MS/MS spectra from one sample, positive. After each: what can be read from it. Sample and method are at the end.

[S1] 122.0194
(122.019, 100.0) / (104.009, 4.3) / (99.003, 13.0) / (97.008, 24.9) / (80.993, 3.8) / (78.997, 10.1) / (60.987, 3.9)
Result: No annotation. tR 161 s.

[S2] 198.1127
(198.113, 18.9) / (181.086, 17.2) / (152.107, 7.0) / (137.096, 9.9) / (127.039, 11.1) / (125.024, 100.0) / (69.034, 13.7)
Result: The ion is C10H16NO3+. tR 346 s.
Annotated peaks: 69.034 = C4H5O+; 125.024 = C6H5O3+ (C4H11N lost); 127.039 = C6H7O3+ (C4H9N lost); 137.096 = C9H13O+ (CH3NO2 lost); 152.107 = C9H14NO+ (CH2O2 lost); 181.086 = C10H13O3+ (NH3 lost); 198.113 = C10H16NO3+ precursor

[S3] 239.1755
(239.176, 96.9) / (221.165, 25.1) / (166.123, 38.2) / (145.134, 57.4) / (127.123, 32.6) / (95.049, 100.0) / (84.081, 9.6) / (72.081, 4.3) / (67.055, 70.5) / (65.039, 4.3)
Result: Likely formula C13H22N2O2 ([M+H]+, ion C13H23N2O2+). tR 380 s.
Candidates for C13H22N2O2 [M+H]+, with the chance of each: CC=CC=CC(=O)N1CC(C)N(C)CC1CO (in silico) (0.15); none of these (0.85)
Annotated peaks: 65.039 = C5H5+; 67.055 = C5H7+; 72.081 = C4H10N+; 84.081 = C5H10N+; 95.049 = C6H7O+; 127.123 = C7H15N2+; 145.134 = C7H17N2O+ (C6H6O lost); 166.123 = C10H16NO+ (C3H7NO lost); 221.165 = C13H21N2O+ (H2O lost); 239.176 = C13H23N2O2+ precursor

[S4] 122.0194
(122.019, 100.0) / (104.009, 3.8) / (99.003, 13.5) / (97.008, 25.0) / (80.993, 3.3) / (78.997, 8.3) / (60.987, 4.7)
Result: Not annotated. tR 153 s.

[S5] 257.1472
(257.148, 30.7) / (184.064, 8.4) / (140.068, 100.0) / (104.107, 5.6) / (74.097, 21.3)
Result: The ion is C10H22N2NaO4+. tR 83 s.
Annotated peaks: 74.097 = C4H12N+; 104.107 = C5H14NO+; 140.068 = C5H11NNaO2+; 257.148 = C10H22N2NaO4+ precursor

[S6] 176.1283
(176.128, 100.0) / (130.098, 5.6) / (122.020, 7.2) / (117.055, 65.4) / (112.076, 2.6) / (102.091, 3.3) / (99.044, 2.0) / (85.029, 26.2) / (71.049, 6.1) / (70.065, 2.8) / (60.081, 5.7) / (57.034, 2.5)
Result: Level 3: related to the [M]+ ion of Carnitine, C[N+](C)(C)CC(O)CC(=O)O, with +CH2 (+14.0157 Da). (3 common, 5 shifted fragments) That gives C8H18NO3+. Treat the relationship as a lead only. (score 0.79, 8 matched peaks). tR 91 s.
Annotated peaks: 57.034 = C3H5O+; 60.081 = C3H10N+; 70.065 = C4H8N+; 71.049 = C4H7O+; 85.029 = C4H5O2+ (C4H13NO lost); 99.044 = C5H7O2+ (C3H11NO lost); 102.091 = C5H12NO+ (C3H6O2 lost); 112.076 = C6H10NO+ (C2H8O2 lost); 117.055 = C5H9O3+ (C3H9N lost); 176.128 = C8H18NO3+ precursor

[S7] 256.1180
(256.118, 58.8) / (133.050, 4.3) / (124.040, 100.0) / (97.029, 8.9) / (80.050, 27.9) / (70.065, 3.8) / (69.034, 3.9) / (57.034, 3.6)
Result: Best ion formula, uncertain: C12H18NO5+. tR 91 s.
Annotated peaks: 80.050 = C5H6N+; 97.029 = C5H5O2+; 124.040 = C6H6NO2+; 133.050 = C5H9O4+; 256.118 = C12H18NO5+ precursor

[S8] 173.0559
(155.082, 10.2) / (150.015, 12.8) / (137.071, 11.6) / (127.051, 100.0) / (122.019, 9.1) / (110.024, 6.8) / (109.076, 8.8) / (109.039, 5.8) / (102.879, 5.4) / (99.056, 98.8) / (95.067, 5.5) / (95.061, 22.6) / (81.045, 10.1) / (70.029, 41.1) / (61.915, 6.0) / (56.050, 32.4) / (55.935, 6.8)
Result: Likely formula C6H8N2O4 ([M+H]+, ion C6H9N2O4+). tR 80 s.
Annotated peaks: 56.050 = C3H6N+; 70.029 = C3H4NO+; 81.045 = C4H5N2+ (C2H4O4 lost); 95.061 = C5H7N2+ (CH2O4 lost); 99.056 = C4H7N2O+ (C2H2O3 lost); 109.039 = C5H5N2O+ (CH2O2 + H2O lost); 110.024 = C5H4NO2+ (CH5NO2 lost); 127.051 = C5H7N2O2+ (CH2O2 lost)

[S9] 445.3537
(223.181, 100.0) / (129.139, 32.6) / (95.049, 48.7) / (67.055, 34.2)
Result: The ion is C26H45N4O2+. tR 401 s.
Annotated peaks: 67.055 = C5H7+; 95.049 = C6H7O+; 129.139 = C7H17N2+; 223.181 = C13H23N2O+

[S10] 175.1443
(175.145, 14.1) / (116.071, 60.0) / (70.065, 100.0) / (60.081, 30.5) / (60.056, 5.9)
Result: The ion is C8H19N2O2+. tR 71 s.
Annotated peaks: 60.081 = C3H10N+; 70.065 = C4H8N+; 116.071 = C5H10NO2+ (C3H9N lost); 175.145 = C8H19N2O2+ precursor

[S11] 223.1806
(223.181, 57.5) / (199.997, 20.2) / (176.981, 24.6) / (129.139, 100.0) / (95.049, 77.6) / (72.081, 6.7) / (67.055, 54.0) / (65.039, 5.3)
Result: Likely formula C13H22N2O ([M+H]+, ion C13H23N2O+). tR 394 s.
Candidates for C13H22N2O [M+H]+, with the chance of each: Nigragillin, CC=CC=CC(=O)N1CC(C)N(C)CC1C (0.28); 1-(2,4,6-trimethylpiperazin-1-yl)hexa-2,4-dien-1-one, CC=CC=CC(=O)N1C(C)CN(C)CC1C (0.10); none of these (0.62)
Annotated peaks: 65.039 = C5H5+; 67.055 = C5H7+; 72.081 = C4H10N+; 95.049 = C6H7O+; 129.139 = C7H17N2+ (C6H6O lost); 223.181 = C13H23N2O+ precursor

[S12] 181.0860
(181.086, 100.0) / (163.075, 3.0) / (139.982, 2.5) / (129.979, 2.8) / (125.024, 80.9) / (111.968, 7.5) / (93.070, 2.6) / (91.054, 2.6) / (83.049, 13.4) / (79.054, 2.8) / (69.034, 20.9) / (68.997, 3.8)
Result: The ion is C10H13O3+. tR 347 s.
Annotated peaks: 68.997 = C3HO2+; 69.034 = C4H5O+; 83.049 = C5H7O+ (C5H6O2 lost); 125.024 = C6H5O3+ (C4H8 lost); 181.086 = C10H13O3+ precursor

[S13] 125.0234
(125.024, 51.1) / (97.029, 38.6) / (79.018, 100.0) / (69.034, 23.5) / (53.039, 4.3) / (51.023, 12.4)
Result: The ion is C6H5O3+. tR 299 s.
Annotated peaks: 51.023 = C4H3+ (C2H2O3 lost); 53.039 = C4H5+ (C2O3 lost); 69.034 = C4H5O+ (C2O2 lost); 79.018 = C5H3O+ (CH2O2 lost); 97.029 = C5H5O2+ (CO lost); 125.024 = C6H5O3+ precursor

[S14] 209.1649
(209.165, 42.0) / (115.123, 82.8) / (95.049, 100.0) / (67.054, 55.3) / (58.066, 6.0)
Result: Likely formula C12H20N2O ([M+H]+, ion C12H21N2O+). tR 408 s.
Candidates for C12H20N2O [M+H]+, with the chance of each: 1-(2,6-dimethylpiperazin-1-yl)hexa-2,4-dien-1-one, CC=CC=CC(=O)N1C(C)CNCC1C (0.14); 1-[(2R,5S)-2,5-dimethylpiperazin-1-yl]hexa-2,4-dien-1-one, CC=CC=CC(=O)N1CC(C)NCC1C (0.11); 1-(3,5-dimethylpiperazin-1-yl)hexa-2,4-dien-1-one, CC=CC=CC(=O)N1CC(C)NC(C)C1 (0.04); none of these (0.71)
Annotated peaks: 58.066 = C3H8N+; 67.054 = C5H7+; 95.049 = C6H7O+; 115.123 = C6H15N2+ (C6H6O lost); 209.165 = C12H21N2O+ precursor

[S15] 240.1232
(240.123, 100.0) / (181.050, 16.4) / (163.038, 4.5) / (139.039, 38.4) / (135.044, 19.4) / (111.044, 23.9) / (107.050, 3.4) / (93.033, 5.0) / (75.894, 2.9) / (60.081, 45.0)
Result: The ion is C12H18NO4+. Class: Carboxylic acids and derivatives. tR 93 s.
Annotated peaks: 60.081 = C3H10N+; 93.033 = C6H5O+; 107.050 = C7H7O+; 111.044 = C6H7O2+; 135.044 = C8H7O2+; 139.039 = C7H7O3+; 181.050 = C9H9O4+ (C3H9N lost); 240.123 = C12H18NO4+ precursor

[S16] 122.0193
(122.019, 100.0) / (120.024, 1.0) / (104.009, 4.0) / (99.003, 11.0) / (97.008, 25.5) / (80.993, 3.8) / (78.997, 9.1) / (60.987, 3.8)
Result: No annotation. tR 186 s.

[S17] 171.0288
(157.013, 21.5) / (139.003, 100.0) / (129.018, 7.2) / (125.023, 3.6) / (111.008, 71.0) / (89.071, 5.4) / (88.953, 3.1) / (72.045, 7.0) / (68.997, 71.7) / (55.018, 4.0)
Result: The ion is C7H7O5+. tR 280 s.
Annotated peaks: 55.018 = C3H3O+; 68.997 = C3HO2+; 111.008 = C5H3O3+ (C2H4O2 lost); 129.018 = C5H5O4+ (C2H2O lost); 157.013 = C6H5O5+ (CH2 lost)

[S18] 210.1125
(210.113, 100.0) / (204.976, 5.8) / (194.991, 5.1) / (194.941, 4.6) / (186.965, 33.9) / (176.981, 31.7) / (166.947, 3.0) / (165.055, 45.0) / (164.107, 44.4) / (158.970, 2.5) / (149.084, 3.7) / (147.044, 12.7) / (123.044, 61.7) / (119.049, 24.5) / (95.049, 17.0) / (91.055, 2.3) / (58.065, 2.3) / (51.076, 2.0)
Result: Likely formula C11H15NO3 ([M+H]+, ion C11H16NO3+). Class: Carboxylic acids and derivatives. tR 235 s.
Candidates for C11H15NO3 [M+H]+, with the chance of each: CN(C)C(Cc1ccc(O)cc1)C(=O)O (0.33); none of these (0.67)
Annotated peaks: 95.049 = C6H7O+; 119.049 = C8H7O+ (C3H9NO2 lost); 123.044 = C7H7O2+ (C4H9NO lost); 147.044 = C9H7O2+ (C2H9NO lost); 164.107 = C10H14NO+ (CH2O2 lost); 165.055 = C9H9O3+ (C2H7N lost); 210.113 = C11H16NO3+ precursor

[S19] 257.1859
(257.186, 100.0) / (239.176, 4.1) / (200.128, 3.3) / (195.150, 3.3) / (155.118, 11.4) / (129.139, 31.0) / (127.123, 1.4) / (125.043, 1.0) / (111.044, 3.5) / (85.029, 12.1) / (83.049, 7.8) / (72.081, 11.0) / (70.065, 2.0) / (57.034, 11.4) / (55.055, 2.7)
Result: Likely formula C13H24N2O3 ([M+H]+, ion C13H25N2O3+). tR 91 s.
Annotated peaks: 55.055 = C4H7+; 57.034 = C3H5O+; 70.065 = C4H8N+; 72.081 = C4H10N+; 83.049 = C5H7O+; 85.029 = C4H5O2+; 111.044 = C6H7O2+; 127.123 = C7H15N2+; 129.139 = C7H17N2+; 155.118 = C8H15N2O+; 195.150 = C11H19N2O+ (C2H6O2 lost); 200.128 = C10H18NO3+ (C3H7N lost); 239.176 = C13H23N2O2+ (H2O lost); 257.186 = C13H25N2O3+ precursor

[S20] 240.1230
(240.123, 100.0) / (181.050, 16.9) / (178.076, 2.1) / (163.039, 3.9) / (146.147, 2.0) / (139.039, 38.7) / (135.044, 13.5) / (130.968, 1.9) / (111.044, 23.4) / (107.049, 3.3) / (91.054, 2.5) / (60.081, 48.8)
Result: The ion is C12H18NO4+. Class: Carboxylic acids and derivatives. tR 193 s.
Candidates for C12H17NO4 [M]+, with the chance of each: 3-(3,4-dihydroxyphenyl)-2-(trimethylazaniumyl)propanoate, C[N+](C)(C)C(Cc1ccc(O)c(O)c1)C(=O)[O-] (0.22); none of these (0.78)
Annotated peaks: 60.081 = C3H10N+; 91.054 = C7H7+; 107.049 = C7H7O+; 111.044 = C6H7O2+; 135.044 = C8H7O2+; 139.039 = C7H7O3+; 163.039 = C9H7O3+ (C3H11NO lost); 181.050 = C9H9O4+ (C3H9N lost); 240.123 = C12H18NO4+ precursor

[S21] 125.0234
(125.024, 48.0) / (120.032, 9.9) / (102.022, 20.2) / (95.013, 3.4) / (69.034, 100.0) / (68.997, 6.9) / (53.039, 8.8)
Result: The ion is C6H5O3+. tR 346 s.
Candidates for C6H4O3 [M+H]+, with the chance of each: 2-oxopyran-4-carbaldehyde, O=Cc1ccoc(=O)c1 (0.14); 1H-furo[3,4-c]furan-3-one, O=C1OCc2cocc21 (0.10); 2,5-Furandicarboxaldehyde, O=Cc1ccc(C=O)o1 (0.04); none of these (0.72)
Annotated peaks: 53.039 = C4H5+ (C2O3 lost); 68.997 = C3HO2+ (C3H4O lost); 69.034 = C4H5O+ (C2O2 lost); 125.024 = C6H5O3+ precursor

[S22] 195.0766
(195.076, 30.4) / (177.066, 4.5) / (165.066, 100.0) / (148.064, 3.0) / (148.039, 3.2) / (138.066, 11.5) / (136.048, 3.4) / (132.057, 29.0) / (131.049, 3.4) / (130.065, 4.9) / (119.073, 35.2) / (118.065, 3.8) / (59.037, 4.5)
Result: The ion is C9H11N2O3+. tR 282 s.
Annotated peaks: 119.073 = C8H9N+•; 165.066 = C8H9N2O2+ (CH2O lost); 177.066 = C9H9N2O2+ (H2O lost); 195.076 = C9H11N2O3+ precursor

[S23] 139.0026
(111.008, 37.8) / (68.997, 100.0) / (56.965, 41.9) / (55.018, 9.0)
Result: The ion is C6H3O4+. tR 281 s.
Candidates for C6H4O5 [M+H-H2O]+, with the chance of each: 2-hydroxy-6-oxopyran-4-carboxylic acid, O=C(O)c1cc(O)oc(=O)c1 (0.05); 4-hydroxy-6-oxopyran-3-carboxylic acid, O=C(O)c1coc(=O)cc1O (0.05); 4-hydroxy-6-oxopyran-2-carboxylic acid, O=C(O)c1cc(O)cc(=O)o1 (0.04); none of these (0.86)
Annotated peaks: 55.018 = C3H3O+ (C3O3 lost); 68.997 = C3HO2+ (C3H2O2 lost); 111.008 = C5H3O3+ (CO lost)

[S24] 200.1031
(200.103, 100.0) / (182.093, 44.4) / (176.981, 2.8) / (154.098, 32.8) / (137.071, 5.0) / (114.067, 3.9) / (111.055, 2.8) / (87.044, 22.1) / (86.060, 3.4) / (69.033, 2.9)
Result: Likely formula C8H13N3O3 ([M+H]+, ion C8H14N3O3+). tR 92 s.
Candidates for C8H13N3O3 [M+H]+, with the chance of each: 4-(2-imino-3-methyl-5-oxoimidazolidin-1-yl)butanoic acid, CN1CC(=O)N(CCCC(=O)O)C1=N (0.20); CN1CC(=O)NC1=NCCCC(=O)O (in silico) (0.03); none of these (0.77)
Annotated peaks: 69.033 = C4H5O+; 86.060 = C4H8NO+; 87.044 = C4H7O2+; 111.055 = C5H7N2O+ (C3H7NO2 lost); 114.067 = C4H8N3O+ (C4H6O2 lost); 137.071 = C7H9N2O+ (CH5NO2 lost); 154.098 = C7H12N3O+ (CH2O2 lost); 182.093 = C8H12N3O2+ (H2O lost); 200.103 = C8H14N3O3+ precursor

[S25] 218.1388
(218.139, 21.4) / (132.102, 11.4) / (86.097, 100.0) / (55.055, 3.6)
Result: The ion is C10H20NO4+. tR 322 s.
Annotated peaks: 86.097 = C5H12N+; 132.102 = C6H14NO2+ (C4H6O2 lost); 218.139 = C10H20NO4+ precursor

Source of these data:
Sample origin: Camellia sinensis
Acquired on: Thermo Q-Exactive Focus
This injection: material: dark tea leaves
Title: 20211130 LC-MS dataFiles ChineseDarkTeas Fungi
